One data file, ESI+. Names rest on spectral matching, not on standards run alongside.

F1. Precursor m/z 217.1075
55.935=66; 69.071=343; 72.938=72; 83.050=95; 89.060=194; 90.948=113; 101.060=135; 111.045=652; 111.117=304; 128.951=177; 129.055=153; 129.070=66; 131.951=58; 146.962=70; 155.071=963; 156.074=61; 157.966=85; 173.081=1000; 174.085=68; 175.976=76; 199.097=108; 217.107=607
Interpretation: The ion is C10H17O5+. Estimated probability 0.93. RT = 0.0 min.
Assigned peaks: 69.071: C5H9+; 83.050: C5H7O+; 89.060: C4H9O2+; 101.060: C5H9O2+; 111.045: C6H7O2+; 111.117: C8H15+; 129.055: C6H9O3+ (C4H8O2 lost); 155.071: C8H11O3+ (C2H6O2 lost); 173.081: C8H13O4+ (C2H4O lost); 199.097: C10H15O4+ (H2O lost); 217.107: C10H17O5+ (precursor)

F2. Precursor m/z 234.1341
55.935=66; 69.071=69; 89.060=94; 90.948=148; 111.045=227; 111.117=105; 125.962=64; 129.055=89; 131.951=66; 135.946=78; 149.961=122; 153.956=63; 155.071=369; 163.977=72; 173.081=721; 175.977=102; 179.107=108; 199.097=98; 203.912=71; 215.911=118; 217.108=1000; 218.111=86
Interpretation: The ion is C10H20NO5+. Estimated probability 1.00. RT = 0.0 min.
Assigned peaks: 69.071: C5H9+; 89.060: C4H9O2+; 111.045: C6H7O2+; 111.117: C8H15+; 129.055: C6H9O3+; 155.071: C8H11O3+ (C2H9NO2 lost); 173.081: C8H13O4+ (C2H7NO lost); 199.097: C10H15O4+ (H2O + NH3 lost); 217.108: C10H17O5+ (NH3 lost)

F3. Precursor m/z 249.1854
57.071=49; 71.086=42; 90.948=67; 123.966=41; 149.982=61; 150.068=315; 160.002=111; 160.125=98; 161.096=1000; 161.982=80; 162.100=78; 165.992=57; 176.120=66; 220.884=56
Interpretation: C16H25O2+; most likely C16H24O2 as [M+H]+. No structure assigned. Estimated probability 0.96. RT = 0.1 min.
Assigned peaks: 57.071: C4H9+; 71.086: C5H11+; 150.068: C9H10O2+•; 161.096: C11H13O+ (C5H12O lost)

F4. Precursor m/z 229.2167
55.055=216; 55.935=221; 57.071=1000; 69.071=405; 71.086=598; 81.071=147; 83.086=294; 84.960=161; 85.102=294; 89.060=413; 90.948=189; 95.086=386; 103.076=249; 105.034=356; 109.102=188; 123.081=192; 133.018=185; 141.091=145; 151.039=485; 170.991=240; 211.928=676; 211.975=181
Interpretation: C14H29O2+; most likely C14H28O2 as [M+H]+. No structure assigned. Estimated probability 0.98. RT = 0.1 min.
Assigned peaks: 55.055: C4H7+; 57.071: C4H9+; 69.071: C5H9+; 71.086: C5H11+; 81.071: C6H9+; 83.086: C6H11+; 85.102: C6H13+; 95.086: C7H11+; 103.076: C5H11O2+; 109.102: C8H13+

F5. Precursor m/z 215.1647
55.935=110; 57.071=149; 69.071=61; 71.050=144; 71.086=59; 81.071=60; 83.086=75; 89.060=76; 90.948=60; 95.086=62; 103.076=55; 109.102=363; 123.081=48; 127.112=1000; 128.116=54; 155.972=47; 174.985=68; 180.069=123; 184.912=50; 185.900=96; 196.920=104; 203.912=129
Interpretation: C12H23O3+; most likely C12H22O3 as [M+H]+. No structure assigned. Estimated probability 0.96. RT = 0.1 min.
Assigned peaks: 57.071: C4H9+; 69.071: C5H9+; 71.050: C4H7O+; 71.086: C5H11+; 81.071: C6H9+; 83.086: C6H11+; 95.086: C7H11+; 103.076: C5H11O2+; 109.102: C8H13+; 127.112: C8H15O+ (C4H8O2 lost)

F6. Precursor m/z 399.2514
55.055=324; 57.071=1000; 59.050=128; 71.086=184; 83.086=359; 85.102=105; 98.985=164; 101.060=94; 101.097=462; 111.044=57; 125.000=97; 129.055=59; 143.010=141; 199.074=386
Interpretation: [M+H]+, C18H39O7P, C(COCCCC)OP(=O)(OCCOCCCC)OCCOCCCC, Tri(butoxyethyl)phosphate [level 2]. Class: Organic acids and derivatives / Organic phosphoric acids and derivatives. RT = 0.1 min.
Assigned peaks: 55.055: C4H7+; 57.071: C4H9+ (*CCCC); 59.050: C3H7O+; 83.086: C6H11+; 98.985: H4O4P+; 101.097: C6H13O+ (*CCOCCCC); 125.000: C2H6O4P+; 143.010: C2H8O5P+; 199.074: C6H16O5P+

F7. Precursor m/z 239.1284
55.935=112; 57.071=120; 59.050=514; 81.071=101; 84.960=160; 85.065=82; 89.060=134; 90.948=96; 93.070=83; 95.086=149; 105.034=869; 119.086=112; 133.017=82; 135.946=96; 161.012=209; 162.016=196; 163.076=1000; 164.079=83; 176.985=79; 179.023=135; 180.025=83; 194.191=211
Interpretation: The ion is C13H19O4+. Likely class: Benzene and substituted derivatives. Estimated probability 0.97. RT = 0.2 min.
Assigned peaks: 57.071: C4H9+; 59.050: C3H7O+; 81.071: C6H9+; 85.065: C5H9O+; 89.060: C4H9O2+; 93.070: C7H9+; 95.086: C7H11+; 105.034: C7H5O+; 119.086: C9H11+; 163.076: C10H11O2+ (C3H8O2 lost)

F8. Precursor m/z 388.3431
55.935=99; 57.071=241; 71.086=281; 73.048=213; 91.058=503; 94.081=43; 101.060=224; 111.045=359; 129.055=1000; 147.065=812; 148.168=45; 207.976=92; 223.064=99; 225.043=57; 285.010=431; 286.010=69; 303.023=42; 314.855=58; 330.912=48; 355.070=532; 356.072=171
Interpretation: C22H46NO4+; most likely C22H42O4 as [M+NH4]+. No structure assigned. Likely class: Fatty Acyls. Estimated probability 1.00. RT = 0.3 min.
Assigned peaks: 57.071: C4H9+; 71.086: C5H11+; 101.060: C5H9O2+; 111.045: C6H7O2+; 129.055: C6H9O3+; 147.065: C6H11O4+
Chance of each structure for C22H42O4 [M+NH4]+: Di(2-ethylhexyl) adipate, CCCCC(CC)COC(=O)CCCCC(=O)OCC(CC)CCCC 0.18; 6-hexadecan-7-yloxy-6-oxohexanoic acid, CCCCCCCCCC(CCCCCC)OC(=O)CCCCC(=O)O 0.08; dioctan-2-yl hexanedioate, CCCCCCC(C)OC(=O)CCCCC(=O)OC(C)CCCCCC 0.07; Dioctyl adipate, CCCCCCCCOC(=O)CCCCC(=O)OCCCCCCCC 0.04; not listed 0.63

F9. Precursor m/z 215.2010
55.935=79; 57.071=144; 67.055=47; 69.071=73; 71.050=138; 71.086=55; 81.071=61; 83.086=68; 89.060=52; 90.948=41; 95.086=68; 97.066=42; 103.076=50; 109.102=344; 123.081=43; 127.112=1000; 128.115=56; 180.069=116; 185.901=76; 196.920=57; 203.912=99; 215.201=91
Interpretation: C13H27O2+; most likely C13H26O2 as [M+H]+. No structure assigned. Estimated probability 0.98. RT = 0.3 min.
Assigned peaks: 57.071: C4H9+; 67.055: C5H7+; 69.071: C5H9+; 71.050: C4H7O+; 71.086: C5H11+; 81.071: C6H9+; 83.086: C6H11+; 95.086: C7H11+; 97.066: C6H9O+; 103.076: C5H11O2+; 109.102: C8H13+; 127.112: C8H15O+ (C5H12O lost); 215.201: C13H27O2+ (precursor)

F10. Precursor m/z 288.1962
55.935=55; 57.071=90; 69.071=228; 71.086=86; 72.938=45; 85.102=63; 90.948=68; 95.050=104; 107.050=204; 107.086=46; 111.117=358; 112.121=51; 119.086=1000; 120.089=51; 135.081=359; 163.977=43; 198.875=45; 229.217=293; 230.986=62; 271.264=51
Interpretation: C18H26NO2+; most likely C18H22O2 as [M+NH4]+. No structure assigned. Estimated probability 0.98. RT = 0.3 min.
Assigned peaks: 57.071: C4H9+; 69.071: C5H9+; 71.086: C5H11+; 85.102: C6H13+; 95.050: C6H7O+; 107.050: C7H7O+; 107.086: C8H11+; 111.117: C8H15+; 119.086: C9H11+; 135.081: C9H11O+

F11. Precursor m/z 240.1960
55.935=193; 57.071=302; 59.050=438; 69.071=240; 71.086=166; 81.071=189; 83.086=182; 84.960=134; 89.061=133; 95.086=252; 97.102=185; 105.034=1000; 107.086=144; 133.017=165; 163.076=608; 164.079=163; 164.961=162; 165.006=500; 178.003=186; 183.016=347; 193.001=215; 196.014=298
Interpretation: C14H26NO2+; most likely C14H22O2 as [M+NH4]+. No structure assigned. Estimated probability 0.94. RT = 0.4 min.
Assigned peaks: 57.071: C4H9+; 59.050: C3H7O+; 69.071: C5H9+; 71.086: C5H11+; 81.071: C6H9+; 83.086: C6H11+; 95.086: C7H11+; 97.102: C7H13+; 105.034: C7H5O+; 107.086: C8H11+

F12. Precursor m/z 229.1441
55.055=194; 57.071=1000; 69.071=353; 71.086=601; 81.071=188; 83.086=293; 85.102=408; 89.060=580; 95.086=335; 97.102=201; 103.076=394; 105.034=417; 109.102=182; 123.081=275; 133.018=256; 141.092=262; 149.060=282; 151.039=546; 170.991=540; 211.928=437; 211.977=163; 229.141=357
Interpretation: C12H21O4+; most likely C12H20O4 as [M+H]+. No structure assigned. Estimated probability 0.96. RT = 0.4 min.
Assigned peaks: 55.055: C4H7+; 57.071: C4H9+; 69.071: C5H9+; 71.086: C5H11+; 81.071: C6H9+; 83.086: C6H11+; 85.102: C6H13+; 89.060: C4H9O2+; 95.086: C7H11+; 97.102: C7H13+; 103.076: C5H11O2+; 105.034: C7H5O+; 109.102: C8H13+; 123.081: C8H11O+; 141.092: C8H13O2+ (C4H8O2 lost); 149.060: C9H9O2+ (C3H12O2 lost)

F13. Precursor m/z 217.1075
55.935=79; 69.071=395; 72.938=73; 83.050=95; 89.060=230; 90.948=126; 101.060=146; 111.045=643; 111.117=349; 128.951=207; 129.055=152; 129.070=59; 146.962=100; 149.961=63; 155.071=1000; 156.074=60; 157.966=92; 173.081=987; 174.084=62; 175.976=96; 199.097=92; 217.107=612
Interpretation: The ion is C10H17O5+. Estimated probability 0.93. RT = 0.5 min.
Assigned peaks: 69.071: C5H9+; 83.050: C5H7O+; 89.060: C4H9O2+; 101.060: C5H9O2+; 111.045: C6H7O2+; 111.117: C8H15+; 129.055: C6H9O3+ (C4H8O2 lost); 155.071: C8H11O3+ (C2H6O2 lost); 173.081: C8H13O4+ (C2H4O lost); 199.097: C10H15O4+ (H2O lost); 217.107: C10H17O5+ (precursor)

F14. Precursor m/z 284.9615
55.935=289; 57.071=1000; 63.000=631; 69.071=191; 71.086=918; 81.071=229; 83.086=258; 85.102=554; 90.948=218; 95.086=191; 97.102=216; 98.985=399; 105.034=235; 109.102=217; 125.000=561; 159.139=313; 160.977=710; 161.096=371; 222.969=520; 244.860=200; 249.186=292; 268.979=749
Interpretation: C6H13Cl3O4P+; most likely C6H12Cl3O4P as [M+H]+. No structure assigned. Estimated probability 0.94. RT = 0.6 min.
Assigned peaks: 57.071: C4H9+; 69.071: C5H9+; 71.086: C5H11+; 81.071: C6H9+; 83.086: C6H11+; 85.102: C6H13+
Chance of each structure for C6H12Cl3O4P [M+H]+: Tris(2-chloroethyl) phosphate, O=P(OCCCl)(OCCCl)OCCCl 0.23; not listed 0.77

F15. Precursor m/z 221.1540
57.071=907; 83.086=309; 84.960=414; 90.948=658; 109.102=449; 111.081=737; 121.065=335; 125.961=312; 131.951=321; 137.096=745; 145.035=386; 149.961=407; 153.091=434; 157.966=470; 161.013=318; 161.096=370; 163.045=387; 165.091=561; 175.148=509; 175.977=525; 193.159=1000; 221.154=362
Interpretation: The ion is C14H21O2+. Estimated probability 1.00. RT = 0.6 min.
Assigned peaks: 57.071: C4H9+; 83.086: C6H11+; 109.102: C8H13+; 111.081: C7H11O+; 121.065: C8H9O+; 137.096: C9H13O+ (C5H8O lost); 153.091: C9H13O2+ (C5H8 lost); 161.096: C11H13O+ (C3H8O lost); 165.091: C10H13O2+ (C4H8 lost); 175.148: C13H19+ (CH2O2 lost); 193.159: C13H21O+ (CO lost); 221.154: C14H21O2+ (precursor)

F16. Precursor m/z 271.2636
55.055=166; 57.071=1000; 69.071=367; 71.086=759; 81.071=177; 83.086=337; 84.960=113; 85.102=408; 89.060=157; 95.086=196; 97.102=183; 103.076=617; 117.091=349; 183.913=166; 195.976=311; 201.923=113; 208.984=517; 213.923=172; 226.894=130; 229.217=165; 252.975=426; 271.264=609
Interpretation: C17H35O2+; most likely C17H34O2 as [M+H]+. No structure assigned. Likely class: Fatty Acyls. Estimated probability 0.93. RT = 0.6 min.
Assigned peaks: 55.055: C4H7+; 57.071: C4H9+; 69.071: C5H9+; 71.086: C5H11+; 81.071: C6H9+; 83.086: C6H11+; 85.102: C6H13+; 95.086: C7H11+; 97.102: C7H13+; 103.076: C5H11O2+; 117.091: C6H13O2+; 229.217: C14H29O2+ (C3H6 lost); 271.264: C17H35O2+ (precursor)
Chance of each structure for C17H34O2 [M+H]+: Methyl hexadecanoate, CCCCCCCCCCCCCCCC(=O)OC 0.36; not listed 0.64

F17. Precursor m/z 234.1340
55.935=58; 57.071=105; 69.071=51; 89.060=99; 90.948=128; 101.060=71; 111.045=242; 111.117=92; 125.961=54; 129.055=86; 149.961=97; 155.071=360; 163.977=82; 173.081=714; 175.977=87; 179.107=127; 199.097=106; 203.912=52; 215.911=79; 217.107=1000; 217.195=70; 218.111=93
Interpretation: The ion is C10H20NO5+. Estimated probability 1.00. RT = 0.6 min.
Assigned peaks: 57.071: C4H9+; 69.071: C5H9+; 89.060: C4H9O2+; 101.060: C5H9O2+; 111.045: C6H7O2+; 111.117: C8H15+; 129.055: C6H9O3+; 155.071: C8H11O3+ (C2H9NO2 lost); 173.081: C8H13O4+ (C2H7NO lost); 199.097: C10H15O4+ (H2O + NH3 lost); 217.107: C10H17O5+ (NH3 lost)

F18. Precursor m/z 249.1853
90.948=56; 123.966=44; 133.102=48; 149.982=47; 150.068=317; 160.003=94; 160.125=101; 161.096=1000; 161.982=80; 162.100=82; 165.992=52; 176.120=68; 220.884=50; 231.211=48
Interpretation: C16H25O2+; most likely C16H24O2 as [M+H]+. No structure assigned. Estimated probability 0.96. RT = 0.6 min.
Assigned peaks: 133.102: C10H13+; 150.068: C9H10O2+•; 160.125: C12H16+•; 161.096: C11H13O+ (C5H12O lost)

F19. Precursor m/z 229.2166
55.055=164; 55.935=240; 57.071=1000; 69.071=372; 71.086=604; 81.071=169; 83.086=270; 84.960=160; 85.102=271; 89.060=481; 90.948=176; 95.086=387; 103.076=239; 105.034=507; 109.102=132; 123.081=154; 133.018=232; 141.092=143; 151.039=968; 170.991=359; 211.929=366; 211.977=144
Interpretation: C14H29O2+; most likely C14H28O2 as [M+H]+. No structure assigned. Estimated probability 0.98. RT = 0.6 min.
Assigned peaks: 55.055: C4H7+; 57.071: C4H9+; 69.071: C5H9+; 71.086: C5H11+; 81.071: C6H9+; 83.086: C6H11+; 85.102: C6H13+; 95.086: C7H11+; 103.076: C5H11O2+; 109.102: C8H13+

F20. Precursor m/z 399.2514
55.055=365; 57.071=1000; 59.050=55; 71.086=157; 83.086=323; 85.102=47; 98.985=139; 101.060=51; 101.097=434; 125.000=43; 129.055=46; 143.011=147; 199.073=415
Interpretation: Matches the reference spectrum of Tri(butoxyethyl)phosphate. Formula C18H39O7P, ion [M+H]+, structure CCCCOCCOP(=O)(OCCOCCCC)OCCOCCCC. No standard was run, so an isomer is possible. Compound class: Organic acids and derivatives > Organic phosphoric acids and derivatives. RT = 0.6 min.
Assigned peaks: 55.055: C4H7+; 57.071: C4H9+ (*CCCC); 59.050: C3H7O+; 83.086: C6H11+; 98.985: H4O4P+; 101.097: C6H13O+ (*CCOCCCC); 125.000: C2H6O4P+; 143.011: C2H8O5P+; 199.073: C6H16O5P+

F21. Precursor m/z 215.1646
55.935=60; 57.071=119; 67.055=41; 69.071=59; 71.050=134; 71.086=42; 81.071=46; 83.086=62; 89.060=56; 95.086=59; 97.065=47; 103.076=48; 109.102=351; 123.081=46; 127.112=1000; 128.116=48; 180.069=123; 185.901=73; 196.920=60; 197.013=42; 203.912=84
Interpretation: C12H23O3+; most likely C12H22O3 as [M+H]+. No structure assigned. Estimated probability 0.96. RT = 0.6 min.
Assigned peaks: 57.071: C4H9+; 67.055: C5H7+; 69.071: C5H9+; 71.050: C4H7O+; 71.086: C5H11+; 81.071: C6H9+; 83.086: C6H11+; 95.086: C7H11+; 97.065: C6H9O+; 103.076: C5H11O2+; 109.102: C8H13+; 127.112: C8H15O+ (C4H8O2 lost)

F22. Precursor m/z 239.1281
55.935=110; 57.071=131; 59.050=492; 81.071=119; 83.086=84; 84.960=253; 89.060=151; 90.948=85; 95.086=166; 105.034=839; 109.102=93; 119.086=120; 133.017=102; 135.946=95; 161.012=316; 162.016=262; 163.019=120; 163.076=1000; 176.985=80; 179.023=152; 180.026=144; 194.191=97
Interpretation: The ion is C13H19O4+. Likely class: Benzene and substituted derivatives. Estimated probability 0.97. RT = 0.8 min.
Assigned peaks: 57.071: C4H9+; 59.050: C3H7O+; 81.071: C6H9+; 83.086: C6H11+; 89.060: C4H9O2+; 95.086: C7H11+; 105.034: C7H5O+; 109.102: C8H13+; 119.086: C9H11+; 163.076: C10H11O2+ (C3H8O2 lost)

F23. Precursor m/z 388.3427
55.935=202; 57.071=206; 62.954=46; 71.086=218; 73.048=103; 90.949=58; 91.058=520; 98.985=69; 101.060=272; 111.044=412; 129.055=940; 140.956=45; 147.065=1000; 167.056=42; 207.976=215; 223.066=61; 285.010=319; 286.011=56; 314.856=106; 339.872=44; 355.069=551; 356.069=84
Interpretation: C22H46NO4+; most likely C22H42O4 as [M+NH4]+. No structure assigned. Likely class: Fatty Acyls. Estimated probability 1.00. RT = 0.8 min.
Assigned peaks: 57.071: C4H9+; 71.086: C5H11+; 101.060: C5H9O2+; 111.044: C6H7O2+; 129.055: C6H9O3+; 147.065: C6H11O4+
Chance of each structure for C22H42O4 [M+NH4]+: Di(2-ethylhexyl) adipate, CCCCC(CC)COC(=O)CCCCC(=O)OCC(CC)CCCC 0.18; 6-hexadecan-7-yloxy-6-oxohexanoic acid, CCCCCCCCCC(CCCCCC)OC(=O)CCCCC(=O)O 0.08; dioctan-2-yl hexanedioate, CCCCCCC(C)OC(=O)CCCCC(=O)OC(C)CCCCCC 0.07; Dioctyl adipate, CCCCCCCCOC(=O)CCCCC(=O)OCCCCCCCC 0.04; not listed 0.63

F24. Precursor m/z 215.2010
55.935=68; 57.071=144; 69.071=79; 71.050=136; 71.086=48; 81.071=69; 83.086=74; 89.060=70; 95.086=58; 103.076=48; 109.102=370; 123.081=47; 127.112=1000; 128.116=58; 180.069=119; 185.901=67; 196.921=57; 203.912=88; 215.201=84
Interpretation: C13H27O2+; most likely C13H26O2 as [M+H]+. No structure assigned. Estimated probability 0.99. RT = 0.9 min.
Assigned peaks: 57.071: C4H9+; 69.071: C5H9+; 71.050: C4H7O+; 71.086: C5H11+; 81.071: C6H9+; 83.086: C6H11+; 95.086: C7H11+; 103.076: C5H11O2+; 109.102: C8H13+; 127.112: C8H15O+ (C5H12O lost); 215.201: C13H27O2+ (precursor)

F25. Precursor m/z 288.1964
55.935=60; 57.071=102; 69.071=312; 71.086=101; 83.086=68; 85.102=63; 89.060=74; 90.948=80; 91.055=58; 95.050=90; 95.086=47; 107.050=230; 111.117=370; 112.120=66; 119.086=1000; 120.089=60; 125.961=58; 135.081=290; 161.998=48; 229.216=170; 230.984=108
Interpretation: C18H26NO2+; most likely C18H22O2 as [M+NH4]+. No structure assigned. Estimated probability 0.98. RT = 0.9 min.
Assigned peaks: 57.071: C4H9+; 69.071: C5H9+; 71.086: C5H11+; 83.086: C6H11+; 85.102: C6H13+; 91.055: C7H7+; 95.050: C6H7O+; 95.086: C7H11+; 107.050: C7H7O+; 111.117: C8H15+; 119.086: C9H11+; 135.081: C9H11O+

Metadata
Source given for the study: environmental samples
Study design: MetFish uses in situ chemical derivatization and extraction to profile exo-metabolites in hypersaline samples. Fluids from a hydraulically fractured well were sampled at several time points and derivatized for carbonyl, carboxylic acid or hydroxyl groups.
This injection: method: amino acid targeted analysis; material: fracking fluid
Study: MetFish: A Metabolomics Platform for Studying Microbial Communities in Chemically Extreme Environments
